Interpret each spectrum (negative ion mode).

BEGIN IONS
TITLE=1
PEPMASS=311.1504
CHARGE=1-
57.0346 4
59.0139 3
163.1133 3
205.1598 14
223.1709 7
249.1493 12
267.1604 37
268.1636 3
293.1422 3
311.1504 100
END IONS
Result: C16H23O6-; most likely C16H24O6 as [M-H]-. No structure assigned. Retention time: 599 s. Collision energy 30.
Possible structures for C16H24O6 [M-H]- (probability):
CCCCC1C=CC(CCCC(=O)O)C(C(=O)O)C1C(=O)O 11%
CC1CCC2CCOC3OC4(CCC(=O)O)CCC1C23OO4 7%
CC1(C(=O)O)CCCC2(C)C1CCC1(C(=O)O)OC(O)CC12 (in silico) 4%
none of these 78%
Peak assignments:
57.0346: C3H5O-
59.0139: C2H3O2-
163.1133: C11H15O-
205.1598: C14H21O-
223.1709: C14H23O2-
249.1493: C15H21O3-
267.1604: C15H23O4-
311.1504: precursor

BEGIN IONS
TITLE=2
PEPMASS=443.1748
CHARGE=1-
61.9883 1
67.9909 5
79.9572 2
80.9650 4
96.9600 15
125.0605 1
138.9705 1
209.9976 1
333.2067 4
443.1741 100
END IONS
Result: C21H31O8S-; most likely C21H32O8S as [M-H]-. No structure assigned. Likely class: Steroids and steroid derivatives. Retention time: 600 s. Collision energy 30.
Possible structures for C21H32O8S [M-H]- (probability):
CC12CCC(O)CC1CCC1C2C(=O)CC2(C)C1CCC2(O)C(=O)COS(=O)(=O)O (in silico) 13%
none of these 87%
Peak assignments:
67.9909: C3O2-•
80.9650: HO3S-
96.9600: HO4S-
125.0605: C7H9O2-
138.9705: C2H3O5S-
333.2067: C20H29O4-
443.1741: precursor

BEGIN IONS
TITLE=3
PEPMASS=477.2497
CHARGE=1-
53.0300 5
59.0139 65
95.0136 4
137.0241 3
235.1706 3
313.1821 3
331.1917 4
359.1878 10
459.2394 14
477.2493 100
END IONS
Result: Tentative composition C26H37O8-. Retention time: 601 s. Collision energy 30.
Possible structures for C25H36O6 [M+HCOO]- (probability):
Oleandrigenin, CC(=O)OC1CC2(O)C3CCC4CC(O)CCC4(C)C3CCC2(C)C1C1=CC(=O)OC1 17%
3-O-Acetylperiplogenin, CC(=O)OC1CCC2(C)C3CCC4(C)C(C5=CC(=O)OC5)CCC4(O)C3CCC2(O)C1 4%
none of these 79%
Peak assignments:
59.0139: C2H3O2-
95.0136: C5H3O2-
137.0241: C7H5O3-
235.1706: C15H23O2-
313.1821: C20H25O3-
331.1917: C20H27O4-
359.1878: C21H27O5-
459.2394: C26H35O7-
477.2493: precursor

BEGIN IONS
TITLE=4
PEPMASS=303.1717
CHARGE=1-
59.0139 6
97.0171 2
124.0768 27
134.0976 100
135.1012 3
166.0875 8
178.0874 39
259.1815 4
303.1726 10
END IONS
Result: Tentative composition C17H23N2O3-. Retention time: 602 s. Collision energy 30.
Peak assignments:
59.0139: C2H3O2-
124.0768: C7H10NO-
134.0976: C9H12N-
166.0875: C9H12NO2-
178.0874: C10H12NO2-
303.1726: precursor

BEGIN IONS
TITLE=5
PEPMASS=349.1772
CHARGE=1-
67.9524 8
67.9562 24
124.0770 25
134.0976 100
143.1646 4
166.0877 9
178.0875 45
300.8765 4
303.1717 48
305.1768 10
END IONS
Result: Tentative composition C18H25N2O5-. Retention time: 602 s. Collision energy 30.
Peak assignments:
124.0770: C7H10NO-
134.0976: C9H12N-
166.0877: C9H12NO2-
178.0875: C10H12NO2-
303.1717: C17H23N2O3-

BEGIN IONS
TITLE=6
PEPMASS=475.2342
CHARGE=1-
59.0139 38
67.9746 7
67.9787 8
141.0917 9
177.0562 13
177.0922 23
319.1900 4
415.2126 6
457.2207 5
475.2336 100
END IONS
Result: Ion formula C26H35O8-; adduct and structure open. Retention time: 605 s. Collision energy 30.
Peak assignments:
59.0139: C2H3O2-
141.0917: C8H13O2-
177.0562: C10H9O3-
177.0922: C11H13O2-
319.1900: C19H27O4-
415.2126: C24H31O6-
457.2207: C26H33O7-
475.2336: precursor

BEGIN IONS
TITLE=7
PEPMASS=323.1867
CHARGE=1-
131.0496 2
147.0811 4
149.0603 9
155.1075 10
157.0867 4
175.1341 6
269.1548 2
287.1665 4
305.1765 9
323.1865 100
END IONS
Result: Ion formula C18H27O5-; adduct and structure open. Retention time: 605 s. Collision energy 30.
Peak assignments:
131.0496: C9H7O-
147.0811: C10H11O-
149.0603: C9H9O2-
155.1075: C9H15O2-
157.0867: C8H13O3-
175.1341: C9H19O3-
269.1548: C18H21O2-
287.1665: C18H23O3-
305.1765: C18H25O4-
323.1865: precursor

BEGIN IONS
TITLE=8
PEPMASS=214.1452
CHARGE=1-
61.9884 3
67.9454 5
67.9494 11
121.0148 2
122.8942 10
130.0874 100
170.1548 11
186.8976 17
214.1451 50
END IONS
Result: C11H20NO3-; most likely C11H21NO3 as [M-H]-. No structure assigned. Retention time: 610 s. Collision energy 30.
Peak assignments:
130.0874: C6H12NO2-
170.1548: C10H20NO-
214.1451: precursor

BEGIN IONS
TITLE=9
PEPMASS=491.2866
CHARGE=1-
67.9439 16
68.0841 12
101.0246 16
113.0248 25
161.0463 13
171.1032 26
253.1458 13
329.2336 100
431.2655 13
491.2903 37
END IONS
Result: Ion formula C24H43O10-; adduct and structure open. Retention time: 610 s. Collision energy 30.
Peak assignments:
101.0246: C4H5O3-
113.0248: C5H5O3-
161.0463: C6H9O5-
171.1032: C9H15O3-
329.2336: C18H33O5-
431.2655: C22H39O8-
491.2903: precursor

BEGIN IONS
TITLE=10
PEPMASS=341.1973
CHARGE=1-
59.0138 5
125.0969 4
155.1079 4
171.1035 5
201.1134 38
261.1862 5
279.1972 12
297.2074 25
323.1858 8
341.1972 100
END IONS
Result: C18H29O6-; most likely C18H30O6 as [M-H]-. No structure assigned. Retention time: 611 s. Collision energy 30.
Peak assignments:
59.0138: C2H3O2-
125.0969: C8H13O-
155.1079: C9H15O2-
171.1035: C9H15O3-
201.1134: C10H17O4-
261.1862: C17H25O2-
279.1972: C17H27O3-
297.2074: C17H29O4-
323.1858: C18H27O5-
341.1972: precursor

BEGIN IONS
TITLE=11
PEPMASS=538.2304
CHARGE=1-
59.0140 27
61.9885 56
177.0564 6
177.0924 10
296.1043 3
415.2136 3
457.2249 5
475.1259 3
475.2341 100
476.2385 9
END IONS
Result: The ion is best explained as C26H36NO11-. Retention time: 612 s. Collision energy 30.
Peak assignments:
59.0140: C2H3O2-
177.0564: C10H9O3-
177.0924: C11H13O2-

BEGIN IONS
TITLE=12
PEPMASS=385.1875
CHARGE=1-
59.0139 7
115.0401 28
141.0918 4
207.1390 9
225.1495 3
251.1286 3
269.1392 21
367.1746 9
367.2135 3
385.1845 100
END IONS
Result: Ion formula C19H29O8-; adduct and structure open. Retention time: 612 s. Collision energy 30.
Peak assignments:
59.0139: C2H3O2-
115.0401: C5H7O3-
141.0918: C8H13O2-
207.1390: C13H19O2-
225.1495: C13H21O3-
251.1286: C14H19O4-
269.1392: C14H21O5-
367.1746: C19H27O7-
385.1845: precursor

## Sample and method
Instrument: Thermo Scientific Q Exactive Plus
